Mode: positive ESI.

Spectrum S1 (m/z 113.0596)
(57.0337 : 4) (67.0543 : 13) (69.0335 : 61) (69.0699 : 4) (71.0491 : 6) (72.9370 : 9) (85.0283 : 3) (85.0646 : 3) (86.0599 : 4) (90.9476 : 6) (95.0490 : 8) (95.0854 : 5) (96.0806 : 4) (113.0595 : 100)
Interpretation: The ion is C6H9O2+. Confidence 1.00. It comes off at 0.0 min.
Ranked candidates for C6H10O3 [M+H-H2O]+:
- (Hydroxyethyl)methacrylate, C=C(C)C(=O)OCCO, p=14%
- something else, p=86%
Annotated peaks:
- 113.0595 C6H9O2+ precursor
- 95.0490 C6H7O+ (H2O lost)
- 85.0646 C5H9O+ (CO lost)
- 85.0283 C4H5O2+ (C2H4 lost)
- 71.0491 C4H7O+ (C2H2O lost)
- 69.0699 C5H9+ (CO2 lost)
- 69.0335 C4H5O+ (C2H4O lost)
- 67.0543 C5H7+ (CH2O2 lost)
- 57.0337 C3H5O+ (C3H4O lost)

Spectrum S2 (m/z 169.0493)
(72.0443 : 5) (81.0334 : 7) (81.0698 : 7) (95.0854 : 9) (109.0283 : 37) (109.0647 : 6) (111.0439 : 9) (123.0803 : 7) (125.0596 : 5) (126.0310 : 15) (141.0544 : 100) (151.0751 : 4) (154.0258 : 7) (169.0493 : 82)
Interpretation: Likely formula C8H8O4 ([M+H]+, ion C8H9O4+). Confidence 0.81. It comes off at 0.1 min.
Ranked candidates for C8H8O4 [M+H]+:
- 2,6-Dimethoxyquinone, COC1=CC(=O)C=C(OC)C1=O, p=30%
- 2,5-Dimethoxy-1,4-benzoquinone, COC1=CC(=O)C(OC)=CC1=O, p=17%
- 4,5-dimethoxycyclohexa-3,5-diene-1,2-dione, COC1=CC(=O)C(=O)C=C1OC, p=9%
- 3,5-dimethoxycyclohexa-3,5-diene-1,2-dione, COC1=CC(=O)C(=O)C(OC)=C1, p=5%
- something else, p=39%
Annotated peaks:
- 169.0493 C8H9O4+ precursor
- 141.0544 C7H9O3+ (CO lost)
- 126.0310 C6H6O3+•
- 125.0596 C7H9O2+ (CO2 lost)
- 111.0439 C6H7O2+ (C2H2O2 lost)
- 109.0283 C6H5O2+ (C2H4O2 lost)
- 81.0698 C6H9+ (C2O4 lost)
- 81.0334 C5H5O+ (C3H4O3 lost)

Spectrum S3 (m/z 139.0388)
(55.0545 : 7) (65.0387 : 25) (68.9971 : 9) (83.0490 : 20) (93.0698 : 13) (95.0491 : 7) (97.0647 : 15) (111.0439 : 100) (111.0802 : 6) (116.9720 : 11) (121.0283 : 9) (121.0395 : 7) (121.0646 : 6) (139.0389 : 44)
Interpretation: Likely formula C7H6O3 ([M+H]+, ion C7H7O3+). Confidence 0.94. It comes off at 0.1 min.
Ranked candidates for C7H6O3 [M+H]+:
- COC1=CC(=O)C=CC1=O, p=13%
- 4-methoxycyclohexa-3,5-diene-1,2-dione, COC1=CC(=O)C(=O)C=C1, p=9%
- 3-methoxy-[1,2]benzoquinone, COC1=CC=CC(=O)C1=O, p=7%
- 2-hydroxy-5-methylcyclohexa-2,5-diene-1,4-dione, CC1=CC(=O)C(O)=CC1=O, p=5%
- 4-(hydroxymethyl)cyclohexa-3,5-diene-1,2-dione, O=C1C=CC(CO)=CC1=O, p=4%
- something else, p=62%
Annotated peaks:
- 139.0389 C7H7O3+ precursor
- 121.0283 C7H5O2+ (H2O lost)
- 111.0439 C6H7O2+ (CO lost)
- 95.0491 C6H7O+ (CO2 lost)
- 83.0490 C5H7O+ (C2O2 lost)
- 68.9971 C3HO2+ (C4H6O lost)
- 65.0387 C5H5+ (C2H2O3 lost)
- 55.0545 C4H7+ (C3O3 lost)

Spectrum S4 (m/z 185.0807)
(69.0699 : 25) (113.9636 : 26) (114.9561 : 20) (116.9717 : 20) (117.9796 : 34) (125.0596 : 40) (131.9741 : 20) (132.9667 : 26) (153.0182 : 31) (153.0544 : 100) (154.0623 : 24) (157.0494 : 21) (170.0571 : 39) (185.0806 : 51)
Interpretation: Likely formula C9H12O4 ([M+H]+, ion C9H13O4+). Confidence 0.98. It comes off at 0.1 min.
Annotated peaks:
- 185.0806 C9H13O4+ precursor
- 170.0571 C8H10O4+•
- 157.0494 C7H9O4+ (C2H4 lost)
- 154.0623 C8H10O3+•
- 153.0544 C8H9O3+ (CH4O lost)
- 125.0596 C7H9O2+ (C2H4O2 lost)
- 69.0699 C5H9+ (C4H4O4 lost)

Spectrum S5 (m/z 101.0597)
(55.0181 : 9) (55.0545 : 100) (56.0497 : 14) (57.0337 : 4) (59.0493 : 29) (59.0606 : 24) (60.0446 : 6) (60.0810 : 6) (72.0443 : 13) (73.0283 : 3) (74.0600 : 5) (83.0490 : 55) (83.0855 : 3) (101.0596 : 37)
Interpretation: Likely formula C5H8O2 ([M+H]+, ion C5H9O2+). Confidence 0.91. It comes off at 0.1 min.
Ranked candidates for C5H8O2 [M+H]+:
- 5-valerolactone, O=C1CCCCO1, p=11%
- 4-pentenoic acid, C=CCCC(=O)O, p=5%
- Gamma-Valerolactone, CC1CCC(=O)O1, p=5%
- Glutaraldehyde, O=CCCCC=O, p=3%
- something else, p=76%
Annotated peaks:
- 101.0596 C5H9O2+ precursor
- 83.0490 C5H7O+ (H2O lost)
- 59.0493 C3H7O+ (C2H2O lost)
- 55.0545 C4H7+ (CH2O2 lost)
- 55.0181 C3H3O+ (C2H6O lost)

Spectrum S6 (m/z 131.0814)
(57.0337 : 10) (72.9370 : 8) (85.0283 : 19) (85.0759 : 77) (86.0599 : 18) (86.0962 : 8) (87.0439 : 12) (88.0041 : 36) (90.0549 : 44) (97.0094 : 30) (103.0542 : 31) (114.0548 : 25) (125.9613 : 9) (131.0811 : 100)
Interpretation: The ion is C5H11N2O2+. Confidence 1.00. It comes off at 0.1 min.
Annotated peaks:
- 131.0811 C5H11N2O2+ precursor
- 114.0548 C5H8NO2+ (NH3 lost)
- 90.0549 C3H8NO2+ (C2H3N lost)
- 87.0439 C4H7O2+ (CH4N2 lost)
- 86.0599 C4H8NO+ (CH3NO lost)
- 85.0759 C4H9N2+ (CH2O2 lost)
- 85.0283 C4H5O2+ (CH6N2 lost)
- 57.0337 C3H5O+ (C2H6N2O lost)

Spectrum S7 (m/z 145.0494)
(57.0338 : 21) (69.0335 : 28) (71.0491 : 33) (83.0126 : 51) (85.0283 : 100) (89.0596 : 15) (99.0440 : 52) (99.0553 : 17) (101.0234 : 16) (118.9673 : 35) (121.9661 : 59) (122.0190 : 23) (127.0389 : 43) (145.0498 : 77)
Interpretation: The ion is C6H9O4+. Confidence 1.00. It comes off at 0.1 min.
Annotated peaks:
- 145.0498 C6H9O4+ precursor
- 127.0389 C6H7O3+ (H2O lost)
- 101.0234 C4H5O3+ (C2H4O lost)
- 99.0440 C5H7O2+ (CH2O2 lost)
- 89.0596 C4H9O2+ (C2O2 lost)
- 85.0283 C4H5O2+ (C2H4O2 lost)
- 83.0126 C4H3O2+ (C2H6O2 lost)
- 71.0491 C4H7O+ (C2H2O3 lost)
- 69.0335 C4H5O+ (C2H4O3 lost)
- 57.0338 C3H5O+ (C3H4O3 lost)

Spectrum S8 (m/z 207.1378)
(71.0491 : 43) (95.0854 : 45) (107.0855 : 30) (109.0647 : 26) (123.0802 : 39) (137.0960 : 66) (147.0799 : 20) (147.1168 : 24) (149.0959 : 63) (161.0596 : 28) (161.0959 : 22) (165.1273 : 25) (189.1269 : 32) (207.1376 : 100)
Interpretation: The ion is C13H19O2+. Confidence 0.99. It comes off at 0.1 min.
Annotated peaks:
- 207.1376 C13H19O2+ precursor
- 189.1269 C13H17O+ (H2O lost)
- 165.1273 C11H17O+ (C2H2O lost)
- 161.0959 C11H13O+ (C2H6O lost)
- 149.0959 C10H13O+ (C3H6O lost)
- 147.1168 C11H15+ (C2H4O2 lost)
- 147.0799 C10H11O+ (C3H8O lost)
- 137.0960 C9H13O+ (C4H6O lost)
- 123.0802 C8H11O+ (C5H8O lost)
- 109.0647 C7H9O+ (C6H10O lost)
- 107.0855 C8H11+ (C5H8O2 lost)
- 95.0854 C7H11+ (C6H8O2 lost)
- 71.0491 C4H7O+ (C9H12O lost)

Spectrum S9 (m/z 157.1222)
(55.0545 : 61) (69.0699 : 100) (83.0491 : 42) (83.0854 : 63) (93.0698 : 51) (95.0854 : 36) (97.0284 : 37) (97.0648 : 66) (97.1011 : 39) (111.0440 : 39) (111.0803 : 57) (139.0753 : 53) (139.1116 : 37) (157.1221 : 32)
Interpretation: Likely formula C9H16O2 ([M+H]+, ion C9H17O2+). Class: Lactones. Confidence 0.93. It comes off at 0.1 min.
Ranked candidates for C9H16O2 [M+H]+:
- Hept-trans-2-en-1-yl acetate, CCCCC=CCOC(C)=O, p=7%
- hex-2-en-1-yl propanoate, CCCC=CCOC(=O)CC, p=6%
- Delta-nonalactone, CCCCC1CCCC(=O)O1, p=4%
- Allyl hexanoate, C=CCOC(=O)CCCCC, p=3%
- something else, p=80%
Annotated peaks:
- 157.1221 C9H17O2+ precursor
- 139.1116 C9H15O+ (H2O lost)
- 111.0803 C7H11O+ (C2H6O lost)
- 97.1011 C7H13+ (C2H4O2 lost)
- 97.0648 C6H9O+ (C3H8O lost)
- 95.0854 C7H11+ (C2H6O2 lost)
- 93.0698 C7H9+ (C2H8O2 lost)
- 83.0854 C6H11+ (C3H6O2 lost)
- 83.0491 C5H7O+ (C4H10O lost)
- 69.0699 C5H9+ (C4H8O2 lost)
- 55.0545 C4H7+ (C5H10O2 lost)

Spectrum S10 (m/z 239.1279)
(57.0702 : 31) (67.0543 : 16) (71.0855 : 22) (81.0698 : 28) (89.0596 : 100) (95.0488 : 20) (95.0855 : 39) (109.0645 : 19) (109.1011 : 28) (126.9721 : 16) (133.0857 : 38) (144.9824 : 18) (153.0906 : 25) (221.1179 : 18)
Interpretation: Likely formula C13H18O4 ([M+H]+, ion C13H19O4+). Confidence 0.93. It comes off at 0.1 min.
Annotated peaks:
- 221.1179 C13H17O3+ (H2O lost)
- 153.0906 C9H13O2+ (C4H6O2 lost)
- 133.0857 C6H13O3+ (C7H6O lost)
- 109.1011 C8H13+ (C5H6O4 lost)
- 109.0645 C7H9O+ (C6H10O3 lost)
- 95.0855 C7H11+ (C6H8O4 lost)
- 95.0488 C6H7O+ (C7H12O3 lost)
- 89.0596 C4H9O2+ (C9H10O2 lost)
- 81.0698 C6H9+ (C7H10O4 lost)
- 71.0855 C5H11+ (C8H8O4 lost)
- 67.0543 C5H7+ (C8H12O4 lost)
- 57.0702 C4H9+ (C9H10O4 lost)

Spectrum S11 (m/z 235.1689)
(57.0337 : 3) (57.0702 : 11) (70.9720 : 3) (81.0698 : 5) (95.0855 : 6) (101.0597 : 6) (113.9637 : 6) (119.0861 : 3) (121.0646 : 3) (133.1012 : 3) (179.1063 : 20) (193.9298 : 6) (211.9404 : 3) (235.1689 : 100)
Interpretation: Likely formula C15H22O2 ([M+H]+, ion C15H23O2+). Confidence 1.00. It comes off at 0.1 min.
Ranked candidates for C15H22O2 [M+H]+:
- 3,5-Ditert-butyl-4-hydroxybenzaldehyde, CC(C)(C)c1cc(C=O)cc(C(C)(C)C)c1O, p=30%
- 3,5-Di-tert-butylsalicylaldehyde, CC(C)(C)c1cc(C=O)c(O)c(C(C)(C)C)c1, p=9%
- something else, p=61%
Annotated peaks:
- 235.1689 C15H23O2+ precursor
- 179.1063 C11H15O2+ (C4H8 lost)
- 133.1012 C10H13+ (C5H10O2 lost)
- 121.0646 C8H9O+ (C7H14O lost)
- 119.0861 C9H11+ (C6H12O2 lost)
- 101.0597 C5H9O2+ (C10H14 lost)
- 95.0855 C7H11+ (C8H12O2 lost)
- 81.0698 C6H9+ (C9H14O2 lost)
- 57.0702 C4H9+ (C11H14O2 lost)
- 57.0337 C3H5O+ (C12H18O lost)

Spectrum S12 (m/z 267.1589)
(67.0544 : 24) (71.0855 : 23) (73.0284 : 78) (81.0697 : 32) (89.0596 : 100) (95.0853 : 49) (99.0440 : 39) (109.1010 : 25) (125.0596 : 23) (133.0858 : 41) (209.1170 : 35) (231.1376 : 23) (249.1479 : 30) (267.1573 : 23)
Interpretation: The ion is C15H23O4+. Confidence 0.99. It comes off at 0.1 min.
Annotated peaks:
- 267.1573 C15H23O4+ precursor
- 249.1479 C15H21O3+ (H2O lost)
- 231.1376 C15H19O2+ (2 H2O lost)
- 209.1170 C12H17O3+ (C3H6O lost)
- 125.0596 C7H9O2+ (C8H14O2 lost)
- 109.1010 C8H13+ (C7H10O4 lost)
- 99.0440 C5H7O2+ (C10H16O2 lost)
- 95.0853 C7H11+ (C8H12O4 lost)
- 81.0697 C6H9+ (C9H14O4 lost)
- 73.0284 C3H5O2+ (C12H18O2 lost)
- 71.0855 C5H11+ (C10H12O4 lost)
- 67.0544 C5H7+

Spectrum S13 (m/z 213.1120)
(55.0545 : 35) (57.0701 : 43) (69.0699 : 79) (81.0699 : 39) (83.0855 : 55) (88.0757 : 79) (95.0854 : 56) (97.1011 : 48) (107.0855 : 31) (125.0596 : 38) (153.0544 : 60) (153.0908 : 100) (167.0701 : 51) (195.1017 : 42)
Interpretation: Likely formula C11H16O4 ([M+H]+, ion C11H17O4+). Confidence 0.93. It comes off at 0.1 min.
Annotated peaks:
- 195.1017 C11H15O3+ (H2O lost)
- 167.0701 C9H11O3+ (C2H6O lost)
- 153.0908 C9H13O2+ (C2H4O2 lost)
- 153.0544 C8H9O3+ (C3H8O lost)
- 125.0596 C7H9O2+ (C4H8O2 lost)
- 107.0855 C8H11+ (C3H6O4 lost)
- 97.1011 C7H13+ (C4H4O4 lost)
- 95.0854 C7H11+ (C4H6O4 lost)
- 83.0855 C6H11+ (C5H6O4 lost)
- 81.0699 C6H9+ (C5H8O4 lost)
- 69.0699 C5H9+ (C6H8O4 lost)
- 57.0701 C4H9+ (C7H8O4 lost)
- 55.0545 C4H7+ (C7H10O4 lost)

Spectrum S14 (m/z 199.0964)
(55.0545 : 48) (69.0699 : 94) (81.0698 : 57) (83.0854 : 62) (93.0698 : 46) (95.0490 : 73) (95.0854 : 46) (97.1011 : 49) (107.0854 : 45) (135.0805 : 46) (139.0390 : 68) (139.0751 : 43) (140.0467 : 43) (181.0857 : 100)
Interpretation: Likely formula C10H14O4 ([M+H]+, ion C10H15O4+). Confidence 0.97. It comes off at 0.2 min.
Annotated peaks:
- 181.0857 C10H13O3+ (H2O lost)
- 140.0467 C7H8O3+•
- 139.0751 C8H11O2+ (C2H4O2 lost)
- 139.0390 C7H7O3+ (C3H8O lost)
- 135.0805 C9H11O+ (CH2O2 + H2O lost)
- 107.0854 C8H11+ (C2H4O4 lost)
- 97.1011 C7H13+ (C3H2O4 lost)
- 95.0854 C7H11+ (C3H4O4 lost)
- 95.0490 C6H7O+ (C4H8O3 lost)
- 93.0698 C7H9+ (C3H6O4 lost)
- 83.0854 C6H11+ (C4H4O4 lost)
- 81.0698 C6H9+ (C4H6O4 lost)
- 69.0699 C5H9+ (C5H6O4 lost)
- 55.0545 C4H7+ (C6H8O4 lost)

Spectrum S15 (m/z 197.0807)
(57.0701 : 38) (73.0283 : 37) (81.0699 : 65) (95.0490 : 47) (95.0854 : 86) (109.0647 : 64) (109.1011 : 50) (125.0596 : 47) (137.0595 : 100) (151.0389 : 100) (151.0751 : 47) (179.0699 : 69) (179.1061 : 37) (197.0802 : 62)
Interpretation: Likely formula C10H12O4 ([M+H]+, ion C10H13O4+). Confidence 0.77. It comes off at 0.2 min.
Annotated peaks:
- 197.0802 C10H13O4+ precursor
- 179.0699 C10H11O3+ (H2O lost)
- 151.0751 C9H11O2+ (CH2O2 lost)
- 151.0389 C8H7O3+ (C2H6O lost)
- 137.0595 C8H9O2+ (C2H4O2 lost)
- 125.0596 C7H9O2+ (C3H4O2 lost)
- 109.1011 C8H13+ (C2O4 lost)
- 109.0647 C7H9O+ (C3H4O3 lost)
- 95.0854 C7H11+ (C3H2O4 lost)
- 95.0490 C6H7O+ (C4H6O3 lost)
- 81.0699 C6H9+ (C4H4O4 lost)
- 73.0283 C3H5O2+ (C7H8O2 lost)
- 57.0701 C4H9+ (C6H4O4 lost)

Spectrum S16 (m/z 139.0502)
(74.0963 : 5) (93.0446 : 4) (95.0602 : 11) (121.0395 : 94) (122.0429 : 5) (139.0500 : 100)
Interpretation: [M+H]+, C6H6N2O2, O=C(O)C=Cc1c[nH]cn1, Urocanic acid [level 2]. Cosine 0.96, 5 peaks. It comes off at 0.3 min.
Annotated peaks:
- 139.0500 C6H7N2O2+ precursor
- 121.0395 C6H5N2O+ (H2O lost)
- 95.0602 C5H7N2+ (CO2 lost)
- 93.0446 C5H5N2+ (CH2O2 lost)

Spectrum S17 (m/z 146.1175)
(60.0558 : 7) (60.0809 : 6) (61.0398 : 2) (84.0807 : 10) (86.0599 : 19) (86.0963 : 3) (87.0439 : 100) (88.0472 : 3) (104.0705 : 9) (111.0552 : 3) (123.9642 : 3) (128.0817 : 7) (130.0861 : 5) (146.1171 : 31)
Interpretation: The ion is C7H16NO2+. Confidence 1.00. It comes off at 0.3 min.
Annotated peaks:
- 146.1171 C7H16NO2+ precursor
- 130.0861 C6H12NO2+ (CH4 lost)
- 104.0705 C4H10NO2+ (C3H6 lost)
- 87.0439 C4H7O2+ (C3H9N lost)
- 86.0599 C4H8NO+ (C3H8O lost)
- 84.0807 C5H10N+ (C2H6O2 lost)
- 60.0809 C3H10N+ (C4H6O2 lost)

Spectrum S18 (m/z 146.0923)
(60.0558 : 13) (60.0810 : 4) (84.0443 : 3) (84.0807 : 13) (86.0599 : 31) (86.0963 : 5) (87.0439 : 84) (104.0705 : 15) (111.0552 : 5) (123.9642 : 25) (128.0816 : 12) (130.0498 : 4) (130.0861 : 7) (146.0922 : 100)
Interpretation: Tentative: 4-guanidinobutanoic acid (C5H11N3O2, [M+H]+), NC(N)=NCCCC(=O)O, or a close isomer. (Organic acids and derivatives > Carboxylic acids and derivatives). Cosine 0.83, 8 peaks. It comes off at 0.3 min.
Annotated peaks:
- 146.0922 C5H12N3O2+ precursor
- 128.0816 C5H10N3O+ (H2O lost)
- 111.0552 C5H7N2O+ (H2O + NH3 lost)
- 104.0705 C4H10NO2+ (CH2N2 lost)
- 87.0439 C4H7O2+ (CH5N3 lost)
- 86.0599 C4H8NO+ (CH4N2O lost)
- 60.0810 C3H10N+ (C2H2N2O2 lost)

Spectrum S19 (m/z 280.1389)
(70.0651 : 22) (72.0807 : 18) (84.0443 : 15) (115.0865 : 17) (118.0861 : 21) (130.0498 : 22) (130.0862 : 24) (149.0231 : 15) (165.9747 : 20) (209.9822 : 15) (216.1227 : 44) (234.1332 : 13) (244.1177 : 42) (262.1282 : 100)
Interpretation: Likely formula C11H21NO7 ([M+H]+, ion C11H22NO7+). Class: Carboxylic acids and derivatives. Confidence 0.93. It comes off at 0.4 min.
Ranked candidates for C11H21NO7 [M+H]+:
- N-(1-Deoxy-1-fructosyl)valine, CC(C)C(NCC1(O)OC(CO)C(O)C1O)C(=O)O, p=15%
- CC(C)C(NCC(=O)C(O)C(O)C(O)CO)C(=O)O, p=8%
- N-(1-deoxy-fructopyranos-1-yl)-valine betaine, CC(C)C(NCC1(O)OCC(O)C(O)C1O)C(=O)O, p=7%
- something else, p=70%
Annotated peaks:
- 262.1282 C11H20NO6+ (H2O lost)
- 244.1177 C11H18NO5+ (2 H2O lost)
- 234.1332 C10H20NO5+ (CH2O2 lost)
- 216.1227 C10H18NO4+ (CH2O2 + H2O lost)
- 149.0231 C8H5O3+ (C3H17NO4 lost)
- 130.0862 C6H12NO2+ (C5H10O5 lost)
- 130.0498 C5H8NO3+ (C6H14O4 lost)
- 118.0861 C5H12NO2+ (C6H10O5 lost)
- 84.0443 C4H6NO+ (C7H16O6 lost)
- 72.0807 C4H10N+
- 70.0651 C4H8N+

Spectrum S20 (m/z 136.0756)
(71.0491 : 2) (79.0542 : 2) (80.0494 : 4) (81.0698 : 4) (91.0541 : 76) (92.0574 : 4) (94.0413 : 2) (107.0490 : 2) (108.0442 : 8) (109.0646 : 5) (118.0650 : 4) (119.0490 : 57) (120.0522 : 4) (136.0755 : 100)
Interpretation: The ion is C8H10NO+. Confidence 1.00. It comes off at 0.4 min.
Annotated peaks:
- 136.0755 C8H10NO+ precursor
- 119.0490 C8H7O+ (NH3 lost)
- 118.0650 C8H8N+ (H2O lost)
- 109.0646 C7H9O+ (HCN lost)
- 108.0442 C6H6NO+ (C2H4 lost)
- 91.0541 C7H7+ (CH3NO lost)
- 81.0698 C6H9+ (C2HNO lost)
- 80.0494 C5H6N+ (C3H4O lost)

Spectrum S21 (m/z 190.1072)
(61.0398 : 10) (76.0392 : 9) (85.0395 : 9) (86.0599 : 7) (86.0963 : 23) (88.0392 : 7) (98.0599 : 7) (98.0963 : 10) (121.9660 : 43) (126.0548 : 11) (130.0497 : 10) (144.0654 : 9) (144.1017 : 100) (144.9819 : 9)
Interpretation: The ion is C8H16NO4+. Class: Carboxylic acids and derivatives. Confidence 1.00. It comes off at 0.4 min.
Annotated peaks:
- 144.1017 C7H14NO2+ (CH2O2 lost)
- 144.0654 C6H10NO3+ (C2H6O lost)
- 130.0497 C5H8NO3+ (C3H8O lost)
- 126.0548 C6H8NO2+ (C2H8O2 lost)
- 98.0963 C6H12N+ (C2H4O4 lost)
- 98.0599 C5H8NO+ (C3H8O3 lost)
- 88.0392 C3H6NO2+ (C5H10O2 lost)
- 86.0963 C5H12N+ (C3H4O4 lost)
- 86.0599 C4H8NO+ (C4H8O3 lost)
- 76.0392 C2H6NO2+ (C6H10O2 lost)

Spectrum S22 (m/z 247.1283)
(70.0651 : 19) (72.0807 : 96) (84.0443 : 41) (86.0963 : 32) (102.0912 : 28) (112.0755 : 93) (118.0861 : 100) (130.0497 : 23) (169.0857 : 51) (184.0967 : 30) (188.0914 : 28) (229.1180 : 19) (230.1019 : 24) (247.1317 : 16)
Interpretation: Likely formula C10H18N2O5 ([M+H]+, ion C10H19N2O5+). Class: Carboxylic acids and derivatives. Confidence 0.96. It comes off at 0.5 min.
Ranked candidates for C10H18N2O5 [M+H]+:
- gamma-glutamylvaline, CC(C)C(NC(=O)CCC(N)C(=O)O)C(=O)O, p=10%
- something else, p=90%
Annotated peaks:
- 230.1019 C10H16NO5+ (NH3 lost)
- 229.1180 C10H17N2O4+ (H2O lost)
- 188.0914 C8H14NO4+ (C2H5NO lost)
- 184.0967 C9H14NO3+ (CH5NO2 lost)
- 169.0857 C9H13O3+ (CH6N2O2 lost)
- 130.0497 C5H8NO3+ (C5H11NO2 lost)
- 118.0861 C5H12NO2+ (C5H7NO3 lost)
- 112.0755 C6H10NO+ (C4H9NO4 lost)
- 102.0912 C5H12NO+ (C5H7NO4 lost)
- 86.0963 C5H12N+ (C5H7NO5 lost)
- 84.0443 C4H6NO+ (C6H13NO4 lost)
- 72.0807 C4H10N+ (C6H9NO5 lost)
- 70.0651 C4H8N+ (C6H11NO5 lost)

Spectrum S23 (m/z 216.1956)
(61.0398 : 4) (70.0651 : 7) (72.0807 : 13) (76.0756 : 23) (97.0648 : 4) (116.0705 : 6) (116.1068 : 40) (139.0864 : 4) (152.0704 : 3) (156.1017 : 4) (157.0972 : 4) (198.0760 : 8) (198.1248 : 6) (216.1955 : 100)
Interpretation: Likely formula C12H25NO2 ([M+H]+, ion C12H26NO2+). Confidence 0.92. It comes off at 0.5 min.
Annotated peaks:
- 216.1955 C12H26NO2+ precursor
- 116.1068 C6H14NO+ (C6H12O lost)
- 116.0705 C5H10NO2+ (C7H16 lost)
- 97.0648 C6H9O+ (C6H17NO lost)
- 76.0756 C3H10NO+ (C9H16O lost)
- 72.0807 C4H10N+ (C8H16O2 lost)
- 70.0651 C4H8N+ (C8H18O2 lost)

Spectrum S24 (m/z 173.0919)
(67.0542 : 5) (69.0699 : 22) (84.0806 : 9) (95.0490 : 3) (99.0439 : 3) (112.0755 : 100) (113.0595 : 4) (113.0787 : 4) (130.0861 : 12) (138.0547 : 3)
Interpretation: The ion is C7H13N2O3+. Confidence 0.91. It comes off at 0.5 min.
Annotated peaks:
- 130.0861 C6H12NO2+ (HNCO lost)
- 113.0595 C6H9O2+ (CH4N2O lost)
- 112.0755 C6H10NO+ (CH3NO2 lost)
- 84.0806 C5H10N+ (C2H3NO3 lost)
- 69.0699 C5H9+ (C2H4N2O3 lost)
- 67.0542 C5H7+ (C2H6N2O3 lost)

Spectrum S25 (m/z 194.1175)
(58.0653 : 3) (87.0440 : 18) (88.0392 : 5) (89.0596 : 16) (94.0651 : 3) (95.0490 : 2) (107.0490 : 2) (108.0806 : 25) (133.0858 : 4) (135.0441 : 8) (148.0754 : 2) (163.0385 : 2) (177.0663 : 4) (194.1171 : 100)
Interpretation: The ion is C11H16NO2+. Confidence 0.99. It comes off at 0.5 min.
Annotated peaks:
- 194.1171 C11H16NO2+ precursor
- 148.0754 C9H10NO+ (C2H6O lost)
- 135.0441 C8H7O2+ (C3H9N lost)
- 108.0806 C7H10N+ (C4H6O2 lost)
- 107.0490 C7H7O+ (C4H9NO lost)
- 95.0490 C6H7O+ (C5H9NO lost)
- 94.0651 C6H8N+ (C5H8O2 lost)
- 88.0392 C3H6NO2+ (C8H10 lost)
- 87.0440 C4H7O2+ (C7H9N lost)
- 58.0653 C3H8N+ (C8H8O2 lost)

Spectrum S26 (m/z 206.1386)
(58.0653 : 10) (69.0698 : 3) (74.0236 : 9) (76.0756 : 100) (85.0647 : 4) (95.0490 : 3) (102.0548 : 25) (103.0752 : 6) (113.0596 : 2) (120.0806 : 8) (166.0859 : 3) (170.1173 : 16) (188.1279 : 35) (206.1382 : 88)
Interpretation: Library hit: Dexpanthenol; C9H19NO4; [M+H]+; CC(C)(CO)C(O)C(=O)NCCCO. It comes off at 0.6 min.
Annotated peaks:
- 206.1382 C9H20NO4+ precursor
- 188.1279 C9H18NO3+ (H2O lost)
- 170.1173 C9H16NO2+ (2 H2O lost)
- 113.0596 C6H9O2+ (C3H11NO2 lost)
- 103.0752 C5H11O2+ (*C(O)C(C)(C)CO)
- 102.0548 C4H8NO2+ (*C(=O)NCCCO)
- 95.0490 C6H7O+ (C3H13NO3 lost)
- 85.0647 C5H9O+ (C4H11NO3 lost)
- 76.0756 C3H10NO+ (C6H10O3 lost)
- 74.0236 C2H4NO2+ (C7H16O2 lost)
- 69.0698 C5H9+ (C4H11NO4 lost)
- 58.0653 C3H8N+ (C6H12O4 lost)

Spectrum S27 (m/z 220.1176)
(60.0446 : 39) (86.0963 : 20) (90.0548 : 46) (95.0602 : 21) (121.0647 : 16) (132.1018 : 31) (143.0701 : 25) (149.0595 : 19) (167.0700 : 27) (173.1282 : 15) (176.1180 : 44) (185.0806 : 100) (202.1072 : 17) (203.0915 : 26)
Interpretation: The ion is C9H18NO5+. Confidence 0.99. It comes off at 0.6 min.
Annotated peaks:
- 203.0915 C9H15O5+ (NH3 lost)
- 202.1072 C9H16NO4+ (H2O lost)
- 185.0806 C9H13O4+ (H2O + NH3 lost)
- 167.0700 C9H11O3+ (2 H2O + NH3 lost)
- 149.0595 C9H9O2+ (H9NO3 lost)
- 143.0701 C7H11O3+ (C2H7NO2 lost)
- 132.1018 C6H14NO2+ (C3H4O3 lost)
- 121.0647 C8H9O+ (CH9NO4 lost)
- 90.0548 C3H8NO2+ (C6H10O3 lost)
- 86.0963 C5H12N+ (C4H6O5 lost)
- 60.0446 C2H6NO+ (C7H12O4 lost)

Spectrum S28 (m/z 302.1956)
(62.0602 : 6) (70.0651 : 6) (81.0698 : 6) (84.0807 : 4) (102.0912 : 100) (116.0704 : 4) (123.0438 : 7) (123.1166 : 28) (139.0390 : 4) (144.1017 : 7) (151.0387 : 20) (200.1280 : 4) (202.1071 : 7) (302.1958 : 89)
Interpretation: The ion is C15H28NO5+. Confidence 0.99. It comes off at 0.6 min.
Annotated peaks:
- 302.1958 C15H28NO5+ precursor
- 202.1071 C9H16NO4+ (C6H12O lost)
- 151.0387 C8H7O3+ (C7H21NO2 lost)
- 144.1017 C7H14NO2+ (C8H14O3 lost)
- 123.1166 C9H15+ (C6H13NO5 lost)
- 123.0438 C7H7O2+ (C8H21NO3 lost)
- 102.0912 C5H12NO+
- 84.0807 C5H10N+
- 81.0698 C6H9+
- 70.0651 C4H8N+
- 62.0602 C2H8NO+

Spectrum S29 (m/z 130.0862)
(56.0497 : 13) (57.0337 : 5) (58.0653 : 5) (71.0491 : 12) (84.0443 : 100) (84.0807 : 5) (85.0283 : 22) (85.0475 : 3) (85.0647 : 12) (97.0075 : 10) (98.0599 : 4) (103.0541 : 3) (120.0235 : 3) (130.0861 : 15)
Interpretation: The ion is C6H12NO2+. Confidence 1.00. It comes off at 0.7 min.
Annotated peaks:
- 130.0861 C6H12NO2+ precursor
- 98.0599 C5H8NO+ (CH4O lost)
- 85.0647 C5H9O+ (CH3NO lost)
- 85.0283 C4H5O2+ (C2H7N lost)
- 84.0807 C5H10N+ (CH2O2 lost)
- 84.0443 C4H6NO+ (C2H6O lost)
- 71.0491 C4H7O+ (C2H5NO lost)
- 58.0653 C3H8N+ (C3H4O2 lost)
- 57.0337 C3H5O+ (C3H7NO lost)
- 56.0497 C3H6N+ (C3H6O2 lost)

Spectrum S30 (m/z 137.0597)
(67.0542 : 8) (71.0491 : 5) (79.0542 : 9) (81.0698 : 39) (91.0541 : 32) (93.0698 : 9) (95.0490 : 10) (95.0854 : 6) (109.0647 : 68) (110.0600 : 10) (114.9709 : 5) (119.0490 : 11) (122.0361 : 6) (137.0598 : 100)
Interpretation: The ion is C8H9O2+. Confidence 1.00. It comes off at 0.7 min.
Annotated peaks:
- 137.0598 C8H9O2+ precursor
- 119.0490 C8H7O+ (H2O lost)
- 109.0647 C7H9O+ (CO lost)
- 95.0490 C6H7O+ (C2H2O lost)
- 93.0698 C7H9+ (CO2 lost)
- 91.0541 C7H7+ (CH2O2 lost)
- 81.0698 C6H9+ (C2O2 lost)
- 79.0542 C6H7+ (C2H2O2 lost)
- 71.0491 C4H7O+ (C4H2O lost)
- 67.0542 C5H7+ (C3H2O2 lost)

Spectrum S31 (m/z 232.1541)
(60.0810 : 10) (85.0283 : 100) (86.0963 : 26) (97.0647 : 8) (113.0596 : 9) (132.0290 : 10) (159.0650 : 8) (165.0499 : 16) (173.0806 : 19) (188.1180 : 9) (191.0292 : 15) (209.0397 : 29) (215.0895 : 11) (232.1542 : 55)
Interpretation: Level 3: CAR 4:0 | C11H21NO4 | [M+H]+. It comes off at 0.7 min.
Annotated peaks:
- 232.1542 C11H22NO4+ precursor
- 173.0806 C8H13O4+ (C3H9N lost)
- 159.0650 C7H11O4+ (C4H11N lost)
- 132.0290 C4H6NO4+ (C7H16 lost)
- 113.0596 C6H9O2+ (C5H13NO2 lost)
- 97.0647 C6H9O+ (C5H13NO3 lost)
- 86.0963 C5H12N+ (C6H10O4 lost)
- 85.0283 C4H5O2+ (C7H17NO2 lost)
- 60.0810 C3H10N+ (C8H12O4 lost)

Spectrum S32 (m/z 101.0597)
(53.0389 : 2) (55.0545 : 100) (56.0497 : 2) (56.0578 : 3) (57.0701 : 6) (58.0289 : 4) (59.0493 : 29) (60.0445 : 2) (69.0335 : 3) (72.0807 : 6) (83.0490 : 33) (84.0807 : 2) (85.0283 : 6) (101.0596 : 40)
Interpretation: The ion is C5H9O2+. Class: Lactones. May be an in-source fragment. Confidence 1.00. It comes off at 0.7 min.
Annotated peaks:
- 101.0596 C5H9O2+ precursor
- 85.0283 C4H5O2+ (CH4 lost)
- 83.0490 C5H7O+ (H2O lost)
- 59.0493 C3H7O+ (C2H2O lost)
- 57.0701 C4H9+ (CO2 lost)
- 55.0545 C4H7+ (CH2O2 lost)

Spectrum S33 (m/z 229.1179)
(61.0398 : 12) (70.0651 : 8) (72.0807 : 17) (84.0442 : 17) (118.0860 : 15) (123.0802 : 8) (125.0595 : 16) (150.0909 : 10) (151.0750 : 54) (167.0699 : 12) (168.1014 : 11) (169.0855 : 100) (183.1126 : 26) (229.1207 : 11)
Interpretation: The ion is C10H17N2O4+. Class: Carboxylic acids and derivatives. Confidence 1.00. It comes off at 0.7 min.
Annotated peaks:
- 229.1207 C10H17N2O4+ precursor
- 183.1126 C9H15N2O2+ (CH2O2 lost)
- 169.0855 C9H13O3+ (CH4N2O lost)
- 168.1014 C9H14NO2+ (CH3NO2 lost)
- 167.0699 C9H11O3+ (CH6N2O lost)
- 151.0750 C9H11O2+ (CH6N2O2 lost)
- 150.0909 C9H12NO+ (CH5NO3 lost)
- 125.0595 C7H9O2+ (C3H8N2O2 lost)
- 123.0802 C8H11O+ (C2H6N2O3 lost)
- 118.0860 C5H12NO2+ (C5H5NO2 lost)
- 84.0442 C4H6NO+ (C6H11NO3 lost)
- 72.0807 C4H10N+ (C6H7NO4 lost)
- 70.0651 C4H8N+ (C6H9NO4 lost)

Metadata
Source given for the study: built environment
Acquired on: Q Exactive
Study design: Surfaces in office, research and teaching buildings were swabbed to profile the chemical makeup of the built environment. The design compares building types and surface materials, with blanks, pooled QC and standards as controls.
This injection: method: C18 positive ESI Q Exactive Plus; setting: teaching building; extract: 50% ethanol; material: metal surface swab; surface location: stair_handrail
Title: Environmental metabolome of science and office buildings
Tags: built environment
Accession: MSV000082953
